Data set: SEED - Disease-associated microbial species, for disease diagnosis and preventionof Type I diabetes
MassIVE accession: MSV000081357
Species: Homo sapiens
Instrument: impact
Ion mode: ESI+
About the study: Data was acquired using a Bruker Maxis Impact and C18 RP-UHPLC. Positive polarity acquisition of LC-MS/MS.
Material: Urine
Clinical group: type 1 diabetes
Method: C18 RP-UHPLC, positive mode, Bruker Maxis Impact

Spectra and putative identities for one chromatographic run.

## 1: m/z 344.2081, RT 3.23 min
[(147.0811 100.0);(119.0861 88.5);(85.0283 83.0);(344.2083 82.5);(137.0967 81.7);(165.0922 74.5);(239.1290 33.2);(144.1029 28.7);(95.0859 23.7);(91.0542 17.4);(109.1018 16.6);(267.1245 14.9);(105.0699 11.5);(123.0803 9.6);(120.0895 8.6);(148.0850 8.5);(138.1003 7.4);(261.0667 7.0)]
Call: CAR 10:2;O2, C17H29NO6, [M+H]+; acylcarnitine by its class-specific fragments.
Peak assignments: 344.2083: precursor; 267.1245: C14H19O5+ (loss of C3H11NO); 239.1290: C13H19O4+; 165.0922: C10H13O2+; 147.0811: C10H11O+; 144.1029: C7H14NO2+; 137.0967: C9H13O+; 123.0803: C8H11O+; 119.0861: C9H11+; 109.1018: C8H13+; 105.0699: C8H9+; 95.0859: C7H11+; 91.0542: C7H7+; 85.0283: C4H5O2+

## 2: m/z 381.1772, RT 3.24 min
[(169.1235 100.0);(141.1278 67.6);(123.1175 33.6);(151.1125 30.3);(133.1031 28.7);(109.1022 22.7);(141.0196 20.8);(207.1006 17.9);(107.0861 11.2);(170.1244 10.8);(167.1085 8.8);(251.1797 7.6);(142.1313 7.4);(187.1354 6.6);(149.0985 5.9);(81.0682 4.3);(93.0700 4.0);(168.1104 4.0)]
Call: Likely formula C16H28O10 ([M+H]+, ion C16H29O10+).
Peak assignments: 169.1235: C10H17O2+; 167.1085: C10H15O2+; 151.1125: C10H15O+; 141.1278: C9H17O+; 141.0196: C6H5O4+; 123.1175: C9H15+; 109.1022: C8H13+; 107.0861: C8H11+; 93.0700: C7H9+

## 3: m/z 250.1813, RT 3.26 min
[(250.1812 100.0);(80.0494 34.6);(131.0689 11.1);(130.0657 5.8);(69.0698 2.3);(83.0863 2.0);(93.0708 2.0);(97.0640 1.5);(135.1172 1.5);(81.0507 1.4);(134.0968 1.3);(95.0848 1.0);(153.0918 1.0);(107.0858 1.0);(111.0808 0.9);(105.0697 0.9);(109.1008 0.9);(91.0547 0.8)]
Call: Ion formula C15H24NO2+; adduct and structure open.
Possible structures for C15H24NO2 [M]+ (probability): 0.24 10-pyridin-1-ium-1-yldecanoic acid, O=C(O)CCCCCCCCC[n+]1ccccc1; 0.76 other
Peak assignments: 250.1812: precursor; 135.1172: C10H15+; 130.0657: C9H8N+; 97.0640: C6H9O+; 93.0708: C7H9+; 83.0863: C6H11+; 80.0494: C5H6N+; 69.0698: C5H9+

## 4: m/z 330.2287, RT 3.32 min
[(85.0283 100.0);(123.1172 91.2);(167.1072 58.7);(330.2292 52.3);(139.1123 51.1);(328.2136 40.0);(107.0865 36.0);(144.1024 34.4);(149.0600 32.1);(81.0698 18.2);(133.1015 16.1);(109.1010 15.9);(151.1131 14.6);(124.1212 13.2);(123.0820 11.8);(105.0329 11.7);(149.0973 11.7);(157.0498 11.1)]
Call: CAR 10:1;O, C17H31NO5, [M+H]+; acylcarnitine by its class-specific fragments.
Peak assignments: 330.2292: precursor; 167.1072: C10H15O2+; 157.0498: C7H9O4+; 151.1131: C10H15O+; 149.0973: C10H13O+; 149.0600: C9H9O2+; 144.1024: C7H14NO2+; 139.1123: C9H15O+; 133.1015: C10H13+; 123.1172: C9H15+; 123.0820: C8H11O+; 109.1010: C8H13+; 107.0865: C8H11+; 105.0329: C7H5O+; 85.0283: C4H5O2+; 81.0698: C6H9+

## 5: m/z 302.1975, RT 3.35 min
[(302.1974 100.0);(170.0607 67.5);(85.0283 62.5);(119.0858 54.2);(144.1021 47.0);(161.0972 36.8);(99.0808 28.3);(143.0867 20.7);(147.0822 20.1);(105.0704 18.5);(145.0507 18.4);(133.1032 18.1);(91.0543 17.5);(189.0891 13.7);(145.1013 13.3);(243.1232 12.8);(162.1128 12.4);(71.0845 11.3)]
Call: acylcarnitine; CAR 8:1;O; C15H27NO5; [M+H]+.
Peak assignments: 302.1974: precursor; 243.1232: C12H19O5+ (loss of C3H9N); 162.1128: C7H16NO3+; 161.0972: C11H13O+; 145.1013: C11H13+; 145.0507: C6H9O4+; 144.1021: C7H14NO2+; 143.0867: C11H11+; 119.0858: C9H11+; 105.0704: C8H9+; 99.0808: C6H11O+; 91.0543: C7H7+; 85.0283: C4H5O2+

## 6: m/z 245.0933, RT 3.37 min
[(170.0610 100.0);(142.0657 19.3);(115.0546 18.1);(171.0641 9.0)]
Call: Likely formula C13H12N2O3 ([M+H]+, ion C13H13N2O3+).
Possible structures for C13H12N2O3 [M+H]+ (probability): 0.30 Indolyl-3-acryloylglycine, O=C(O)CNC(=O)C=Cc1c[nH]c2ccccc12; 0.18 2-[3-(1H-indol-2-yl)prop-2-enoylamino]acetic acid, O=C(O)CNC(=O)C=Cc1cc2ccccc2[nH]1; 0.52 other
Peak assignments: 170.0610: C11H8NO+ (loss of C2H5NO2); 142.0657: C10H8N+; 115.0546: C9H7+

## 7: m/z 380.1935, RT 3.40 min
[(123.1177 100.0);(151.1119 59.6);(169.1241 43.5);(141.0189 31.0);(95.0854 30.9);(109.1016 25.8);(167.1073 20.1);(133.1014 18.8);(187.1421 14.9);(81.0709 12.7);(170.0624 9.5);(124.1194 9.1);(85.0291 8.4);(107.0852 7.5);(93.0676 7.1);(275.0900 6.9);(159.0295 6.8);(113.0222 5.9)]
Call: Likely formula C16H26O9 ([M+NH4]+, ion C16H30NO9+).
Peak assignments: 169.1241: C10H17O2+; 167.1073: C10H15O2+; 159.0295: C6H7O5+; 151.1119: C10H15O+; 141.0189: C6H5O4+; 133.1014: C10H13+; 123.1177: C9H15+; 109.1016: C8H13+; 107.0852: C8H11+; 95.0854: C7H11+; 85.0291: C4H5O2+; 81.0709: C6H9+

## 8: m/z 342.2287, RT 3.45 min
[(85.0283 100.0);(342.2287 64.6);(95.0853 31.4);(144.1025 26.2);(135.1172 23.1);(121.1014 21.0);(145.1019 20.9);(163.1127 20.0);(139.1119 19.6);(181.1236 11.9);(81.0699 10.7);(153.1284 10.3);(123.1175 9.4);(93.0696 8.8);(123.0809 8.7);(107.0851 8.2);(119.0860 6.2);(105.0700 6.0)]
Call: Level 3: CAR 11:2;O | C18H31NO5 | [M+H]+.
Peak assignments: 342.2287: precursor; 181.1236: C11H17O2+; 163.1127: C11H15O+; 153.1284: C10H17O+; 145.1019: C11H13+; 144.1025: C7H14NO2+; 139.1119: C9H15O+; 135.1172: C10H15+; 123.1175: C9H15+; 123.0809: C8H11O+; 121.1014: C9H13+; 119.0860: C9H11+; 107.0851: C8H11+; 105.0700: C8H9+; 95.0853: C7H11+; 93.0696: C7H9+; 85.0283: C4H5O2+; 81.0699: C6H9+

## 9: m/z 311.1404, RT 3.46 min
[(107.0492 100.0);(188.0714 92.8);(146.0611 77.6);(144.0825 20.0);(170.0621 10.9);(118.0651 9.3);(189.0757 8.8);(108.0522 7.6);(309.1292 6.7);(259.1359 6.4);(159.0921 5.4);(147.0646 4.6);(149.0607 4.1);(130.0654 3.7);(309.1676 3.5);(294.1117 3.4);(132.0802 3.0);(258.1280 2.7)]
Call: [M+H]+ of C18H18N2O3; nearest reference O=C(O)C(Cc1c[nH]c2ccccc12)NCc1ccccc1O, or a close isomer.
Peak assignments: 294.1117: C18H16NO3+ (loss of NH3); 188.0714: C11H10NO2+; 159.0921: C10H11N2+; 146.0611: C9H8NO+; 132.0802: C9H10N+; 130.0654: C9H8N+; 118.0651: C8H8N+; 107.0492: C7H7O+

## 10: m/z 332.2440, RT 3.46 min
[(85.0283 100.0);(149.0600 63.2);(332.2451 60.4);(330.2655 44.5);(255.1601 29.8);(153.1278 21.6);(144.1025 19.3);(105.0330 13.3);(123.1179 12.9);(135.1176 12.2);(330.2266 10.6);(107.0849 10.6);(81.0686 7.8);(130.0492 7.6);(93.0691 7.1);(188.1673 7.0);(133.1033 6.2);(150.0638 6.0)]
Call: Fragments are those of a acylcarnitine. Mass fits CAR 10:0;O, C17H33NO5, as [M+H]+.
Peak assignments: 332.2451: precursor; 255.1601: C14H23O4+ (loss of C3H11NO); 153.1278: C10H17O+; 149.0600: C9H9O2+; 144.1025: C7H14NO2+; 135.1176: C10H15+; 130.0492: C5H8NO3+; 123.1179: C9H15+; 107.0849: C8H11+; 105.0330: C7H5O+; 93.0691: C7H9+; 85.0283: C4H5O2+

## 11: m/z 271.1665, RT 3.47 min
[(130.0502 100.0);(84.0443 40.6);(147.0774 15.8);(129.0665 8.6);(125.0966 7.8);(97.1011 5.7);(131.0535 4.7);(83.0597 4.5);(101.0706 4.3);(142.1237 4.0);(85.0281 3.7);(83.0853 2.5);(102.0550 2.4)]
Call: Likely formula C13H22N2O4 ([M+H]+, ion C13H23N2O4+).
Peak assignments: 147.0774: C5H11N2O3+; 142.1237: C8H16NO+; 130.0502: C5H8NO3+; 129.0665: C5H9N2O2+; 125.0966: C8H13O+; 101.0706: C4H9N2O+; 97.1011: C7H13+; 84.0443: C4H6NO+; 83.0597: C4H7N2+

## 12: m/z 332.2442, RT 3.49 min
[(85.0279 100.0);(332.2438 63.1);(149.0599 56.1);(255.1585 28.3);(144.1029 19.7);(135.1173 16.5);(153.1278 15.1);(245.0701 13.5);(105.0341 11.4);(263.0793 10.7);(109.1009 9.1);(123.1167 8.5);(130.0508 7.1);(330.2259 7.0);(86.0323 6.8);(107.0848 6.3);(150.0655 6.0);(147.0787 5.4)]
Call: Fragments are those of a acylcarnitine. Mass fits CAR 10:0;O, C17H33NO5, as [M+H]+.
Peak assignments: 332.2438: precursor; 255.1585: C14H23O4+ (loss of C3H11NO); 153.1278: C10H17O+; 149.0599: C9H9O2+; 144.1029: C7H14NO2+; 135.1173: C10H15+; 130.0508: C5H8NO3+; 123.1167: C9H15+; 109.1009: C8H13+; 107.0848: C8H11+; 105.0341: C7H5O+; 85.0279: C4H5O2+

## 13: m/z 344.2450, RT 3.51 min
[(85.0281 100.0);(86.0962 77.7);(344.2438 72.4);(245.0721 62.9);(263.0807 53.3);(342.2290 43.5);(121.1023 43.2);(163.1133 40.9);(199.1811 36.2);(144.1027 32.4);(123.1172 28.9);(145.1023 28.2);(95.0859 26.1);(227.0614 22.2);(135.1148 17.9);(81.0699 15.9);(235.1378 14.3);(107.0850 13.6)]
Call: Lipid: CAR 11:1;O (C18H33NO5, [M+H]+).
Peak assignments: 344.2438: precursor; 163.1133: C11H15O+; 145.1023: C11H13+; 144.1027: C7H14NO2+; 123.1172: C9H15+; 121.1023: C9H13+; 107.0850: C8H11+; 95.0859: C7H11+; 86.0962: C5H12N+; 85.0281: C4H5O2+; 81.0699: C6H9+

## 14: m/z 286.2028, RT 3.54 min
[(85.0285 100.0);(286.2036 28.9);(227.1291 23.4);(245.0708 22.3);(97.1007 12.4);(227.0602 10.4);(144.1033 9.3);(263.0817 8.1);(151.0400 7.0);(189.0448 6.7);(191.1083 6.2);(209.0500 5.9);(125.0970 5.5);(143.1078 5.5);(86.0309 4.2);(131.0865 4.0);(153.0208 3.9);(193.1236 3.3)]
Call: Fragments are those of a acylcarnitine. Mass fits CAR 8:1, C15H27NO4, as [M+H]+. Double-bond position and branching are not determined.
Peak assignments: 286.2036: precursor; 227.1291: C12H19O4+ (loss of C3H9N); 191.1083: C12H15O2+ (loss of C3H13NO2); 151.0400: C8H7O3+; 144.1033: C7H14NO2+; 143.1078: C8H15O2+; 125.0970: C8H13O+; 97.1007: C7H13+; 85.0285: C4H5O2+

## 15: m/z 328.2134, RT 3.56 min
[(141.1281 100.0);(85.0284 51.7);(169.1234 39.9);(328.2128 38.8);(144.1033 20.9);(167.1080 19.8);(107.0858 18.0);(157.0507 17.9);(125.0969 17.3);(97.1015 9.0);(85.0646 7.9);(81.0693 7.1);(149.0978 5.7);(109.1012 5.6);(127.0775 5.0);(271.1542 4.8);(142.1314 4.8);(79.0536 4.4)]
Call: Lipid: CAR 10:2;O (C17H29NO5, [M+H]+).
Peak assignments: 328.2128: precursor; 271.1542: C14H23O5+ (loss of C3H7N); 169.1234: C10H17O2+; 167.1080: C10H15O2+; 157.0507: C7H9O4+; 149.0978: C10H13O+; 144.1033: C7H14NO2+; 141.1281: C9H17O+; 125.0969: C8H13O+; 109.1012: C8H13+; 107.0858: C8H11+; 97.1015: C7H13+; 85.0646: C5H9O+; 85.0284: C4H5O2+; 81.0693: C6H9+; 79.0536: C6H7+

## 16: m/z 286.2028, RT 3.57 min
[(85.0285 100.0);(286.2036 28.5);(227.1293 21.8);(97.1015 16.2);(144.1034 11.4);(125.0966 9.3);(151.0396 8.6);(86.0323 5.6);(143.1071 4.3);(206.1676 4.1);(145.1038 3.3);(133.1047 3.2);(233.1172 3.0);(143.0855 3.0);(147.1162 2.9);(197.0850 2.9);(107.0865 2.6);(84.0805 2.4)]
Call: Fragments are those of a acylcarnitine. Mass fits CAR 8:1, C15H27NO4, as [M+H]+. Double-bond position and branching are not determined.
Peak assignments: 227.1293: C12H19O4+ (loss of C3H9N); 151.0396: C8H7O3+; 144.1034: C7H14NO2+; 143.1071: C8H15O2+; 125.0966: C8H13O+; 97.1015: C7H13+; 85.0285: C4H5O2+

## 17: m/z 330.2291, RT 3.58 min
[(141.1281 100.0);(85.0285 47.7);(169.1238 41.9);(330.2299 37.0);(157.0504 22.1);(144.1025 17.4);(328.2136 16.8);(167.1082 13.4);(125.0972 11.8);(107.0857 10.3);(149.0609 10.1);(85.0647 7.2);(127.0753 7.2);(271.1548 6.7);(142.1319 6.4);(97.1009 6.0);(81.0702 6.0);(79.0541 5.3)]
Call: Fragments are those of a acylcarnitine. Mass fits CAR 10:1;O, C17H31NO5, as [M+H]+.
Peak assignments: 330.2299: precursor; 271.1548: C14H23O5+ (loss of C3H9N); 169.1238: C10H17O2+; 167.1082: C10H15O2+; 157.0504: C7H9O4+; 149.0609: C9H9O2+; 144.1025: C7H14NO2+; 141.1281: C9H17O+; 127.0753: C7H11O2+; 125.0972: C8H13O+; 107.0857: C8H11+; 97.1009: C7H13+; 85.0647: C5H9O+; 85.0285: C4H5O2+; 81.0702: C6H9+; 79.0541: C6H7+

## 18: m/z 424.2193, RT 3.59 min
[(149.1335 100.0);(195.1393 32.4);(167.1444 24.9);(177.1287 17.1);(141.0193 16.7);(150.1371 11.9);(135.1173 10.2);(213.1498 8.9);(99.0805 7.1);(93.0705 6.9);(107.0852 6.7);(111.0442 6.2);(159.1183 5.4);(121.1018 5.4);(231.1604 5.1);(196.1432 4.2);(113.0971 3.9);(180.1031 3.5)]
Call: Likely formula C18H30O10 ([M+NH4]+, ion C18H34NO10+).
Peak assignments: 231.1604: C12H23O4+; 213.1498: C12H21O3+; 195.1393: C12H19O2+; 177.1287: C12H17O+; 167.1444: C11H19O+; 159.1183: C12H15+; 149.1335: C11H17+; 141.0193: C6H5O4+; 135.1173: C10H15+; 121.1018: C9H13+; 111.0442: C6H7O2+; 107.0852: C8H11+; 99.0805: C6H11O+; 93.0705: C7H9+

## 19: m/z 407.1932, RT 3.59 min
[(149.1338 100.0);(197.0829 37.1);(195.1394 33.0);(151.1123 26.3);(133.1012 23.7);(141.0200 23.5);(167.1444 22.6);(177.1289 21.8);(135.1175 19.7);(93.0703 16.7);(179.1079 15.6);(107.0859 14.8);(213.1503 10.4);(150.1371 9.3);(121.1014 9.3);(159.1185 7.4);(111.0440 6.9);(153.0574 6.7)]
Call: Likely formula C18H30O10 ([M+H]+, ion C18H31O10+).
Peak assignments: 213.1503: C12H21O3+; 197.0829: C10H13O4+; 195.1394: C12H19O2+; 179.1079: C11H15O2+; 177.1289: C12H17O+; 167.1444: C11H19O+; 159.1185: C12H15+; 151.1123: C10H15O+; 149.1338: C11H17+; 135.1175: C10H15+; 133.1012: C10H13+; 121.1014: C9H13+; 111.0440: C6H7O2+; 107.0859: C8H11+; 93.0703: C7H9+

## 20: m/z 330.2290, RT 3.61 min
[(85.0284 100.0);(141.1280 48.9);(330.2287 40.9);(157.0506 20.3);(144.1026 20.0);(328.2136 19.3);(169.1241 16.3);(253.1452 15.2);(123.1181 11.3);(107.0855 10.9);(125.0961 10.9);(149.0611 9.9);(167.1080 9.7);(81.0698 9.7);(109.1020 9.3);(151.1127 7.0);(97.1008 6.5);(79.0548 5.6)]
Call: Lipid: CAR 10:1;O (C17H31NO5, [M+H]+).
Peak assignments: 330.2287: precursor; 253.1452: C14H21O4+ (loss of C3H11NO); 169.1241: C10H17O2+; 167.1080: C10H15O2+; 157.0506: C7H9O4+; 151.1127: C10H15O+; 149.0611: C9H9O2+; 144.1026: C7H14NO2+; 141.1280: C9H17O+; 125.0961: C8H13O+; 123.1181: C9H15+; 109.1020: C8H13+; 107.0855: C8H11+; 97.1008: C7H13+; 85.0284: C4H5O2+; 81.0698: C6H9+; 79.0548: C6H7+

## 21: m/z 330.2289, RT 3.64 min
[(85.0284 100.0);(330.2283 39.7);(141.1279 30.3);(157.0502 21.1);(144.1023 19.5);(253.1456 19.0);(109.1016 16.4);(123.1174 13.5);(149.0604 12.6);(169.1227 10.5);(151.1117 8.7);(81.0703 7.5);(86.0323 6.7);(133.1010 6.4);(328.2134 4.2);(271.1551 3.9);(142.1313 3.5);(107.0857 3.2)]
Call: [M+H]+ of CAR 10:1;O, C17H31NO5 (rule-based lipid annotation).
Peak assignments: 330.2283: precursor; 253.1456: C14H21O4+ (loss of C3H11NO); 169.1227: C10H17O2+; 157.0502: C7H9O4+; 151.1117: C10H15O+; 149.0604: C9H9O2+; 144.1023: C7H14NO2+; 141.1279: C9H17O+; 133.1010: C10H13+; 123.1174: C9H15+; 109.1016: C8H13+; 85.0284: C4H5O2+; 81.0703: C6H9+

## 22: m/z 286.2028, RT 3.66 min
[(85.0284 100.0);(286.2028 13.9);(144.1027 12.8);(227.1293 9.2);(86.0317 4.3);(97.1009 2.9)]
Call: Level 3: CAR 8:1 | C15H27NO4 | [M+H]+.
Peak assignments: 286.2028: precursor; 227.1293: C12H19O4+ (loss of C3H9N); 144.1027: C7H14NO2+; 85.0284: C4H5O2+

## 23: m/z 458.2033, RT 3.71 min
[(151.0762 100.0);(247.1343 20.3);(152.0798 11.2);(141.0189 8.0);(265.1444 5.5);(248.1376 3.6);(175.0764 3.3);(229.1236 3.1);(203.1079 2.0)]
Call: Likely formula C21H28O10 ([M+NH4]+, ion C21H32NO10+).
Possible structures for C21H28O10 [M+NH4]+ (probability): 0.45 gamma-CEHC glucuronide, Cc1c(OC2OC(C(=O)O)C(O)C(O)C2O)cc2c(c1C)OC(C)(CCC(=O)O)CC2; 0.55 other
Peak assignments: 265.1444: C15H21O4+; 247.1343: C15H19O3+; 151.0762: C9H11O2+; 141.0189: C6H5O4+

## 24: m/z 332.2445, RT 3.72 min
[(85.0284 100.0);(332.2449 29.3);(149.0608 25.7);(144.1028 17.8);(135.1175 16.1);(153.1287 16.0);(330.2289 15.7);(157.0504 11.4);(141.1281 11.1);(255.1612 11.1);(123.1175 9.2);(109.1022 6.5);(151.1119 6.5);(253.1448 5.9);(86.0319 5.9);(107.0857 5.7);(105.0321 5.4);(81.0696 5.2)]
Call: Level 3: CAR 10:0;O | C17H33NO5 | [M+H]+. Only the carbons, unsaturation and extra oxygens of the chain are known.
Peak assignments: 332.2449: precursor; 255.1612: C14H23O4+ (loss of C3H11NO); 157.0504: C7H9O4+; 153.1287: C10H17O+; 151.1119: C10H15O+; 149.0608: C9H9O2+; 144.1028: C7H14NO2+; 141.1281: C9H17O+; 135.1175: C10H15+; 123.1175: C9H15+; 109.1022: C8H13+; 107.0857: C8H11+; 85.0284: C4H5O2+; 81.0696: C6H9+

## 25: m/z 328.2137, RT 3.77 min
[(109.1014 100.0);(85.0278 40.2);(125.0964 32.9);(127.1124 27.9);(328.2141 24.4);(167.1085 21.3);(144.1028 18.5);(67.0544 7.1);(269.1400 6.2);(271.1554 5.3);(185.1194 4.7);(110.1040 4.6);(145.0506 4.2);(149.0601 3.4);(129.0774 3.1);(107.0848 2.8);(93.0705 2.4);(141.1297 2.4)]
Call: acylcarnitine; CAR 10:2;O; C17H29NO5; [M+H]+.
Peak assignments: 328.2141: precursor; 271.1554: C14H23O5+ (loss of C3H7N); 269.1400: C14H21O5+ (loss of C3H9N); 145.0506: C6H9O4+; 144.1028: C7H14NO2+; 127.1124: C8H15O+; 125.0964: C8H13O+; 109.1014: C8H13+; 85.0278: C4H5O2+; 67.0544: C5H7+

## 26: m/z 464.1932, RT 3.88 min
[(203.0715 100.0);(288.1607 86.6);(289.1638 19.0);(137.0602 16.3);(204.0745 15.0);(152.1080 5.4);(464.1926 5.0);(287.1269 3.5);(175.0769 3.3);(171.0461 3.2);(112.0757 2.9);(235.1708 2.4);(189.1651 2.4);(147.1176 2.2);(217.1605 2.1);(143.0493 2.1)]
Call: Likely formula C23H29NO9 ([M+H]+, ion C23H30NO9+).
Possible structures for C23H29NO9 [M+H]+ (probability): 0.20 COc1cc(C=CC=CC(=O)N2CCCCC2)ccc1OC1OC(C(=O)O)C(O)C(O)C1O (in silico); 0.80 other
Peak assignments: 464.1926: precursor; 288.1607: C17H22NO3+; 203.0715: C12H11O3+; 152.1080: C9H14NO+; 137.0602: C8H9O2+

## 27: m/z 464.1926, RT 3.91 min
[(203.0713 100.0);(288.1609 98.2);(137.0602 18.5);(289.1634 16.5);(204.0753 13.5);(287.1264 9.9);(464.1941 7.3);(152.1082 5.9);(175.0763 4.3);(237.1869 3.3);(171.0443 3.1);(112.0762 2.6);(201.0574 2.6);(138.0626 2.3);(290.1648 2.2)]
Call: Likely formula C23H29NO9 ([M+H]+, ion C23H30NO9+).
Possible structures for C23H29NO9 [M+H]+ (probability): 0.21 COc1cc(C=CC=CC(=O)N2CCCCC2)ccc1OC1OC(C(=O)O)C(O)C(O)C1O (in silico); 0.03 COc1ccc(C=CC=CC(=O)N2CCCCC2)cc1OC1OC(C(=O)O)C(O)C(O)C1O (in silico); 0.76 other
Peak assignments: 464.1941: precursor; 288.1609: C17H22NO3+; 203.0713: C12H11O3+; 175.0763: C11H11O2+; 152.1082: C9H14NO+; 137.0602: C8H9O2+

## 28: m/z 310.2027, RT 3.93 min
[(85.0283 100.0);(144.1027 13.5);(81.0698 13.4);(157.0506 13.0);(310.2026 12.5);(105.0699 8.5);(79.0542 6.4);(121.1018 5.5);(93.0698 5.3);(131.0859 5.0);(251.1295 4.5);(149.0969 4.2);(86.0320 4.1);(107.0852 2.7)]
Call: Lipid: CAR 10:3 (C17H27NO4, [M+H]+).
Peak assignments: 310.2026: precursor; 251.1295: C14H19O4+ (loss of C3H9N); 157.0506: C7H9O4+; 149.0969: C10H13O+; 144.1027: C7H14NO2+; 131.0859: C10H11+; 121.1018: C9H13+; 105.0699: C8H9+; 93.0698: C7H9+; 85.0283: C4H5O2+; 81.0698: C6H9+; 79.0542: C6H7+

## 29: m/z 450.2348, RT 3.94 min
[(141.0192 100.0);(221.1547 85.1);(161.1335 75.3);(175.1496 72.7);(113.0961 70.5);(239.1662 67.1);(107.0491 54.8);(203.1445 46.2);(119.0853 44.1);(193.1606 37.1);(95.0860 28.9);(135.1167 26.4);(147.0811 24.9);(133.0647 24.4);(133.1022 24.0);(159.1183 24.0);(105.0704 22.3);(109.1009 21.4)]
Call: Likely formula C20H32O10 ([M+NH4]+, ion C20H36NO10+).
Peak assignments: 239.1662: C14H23O3+; 221.1547: C14H21O2+; 203.1445: C14H19O+; 193.1606: C13H21O+; 175.1496: C13H19+; 161.1335: C12H17+; 159.1183: C12H15+; 147.0811: C10H11O+; 141.0192: C6H5O4+; 135.1167: C10H15+; 133.1022: C10H13+; 133.0647: C9H9O+; 119.0853: C9H11+; 113.0961: C7H13O+; 109.1009: C8H13+; 107.0491: C7H7O+; 105.0704: C8H9+; 95.0860: C7H11+
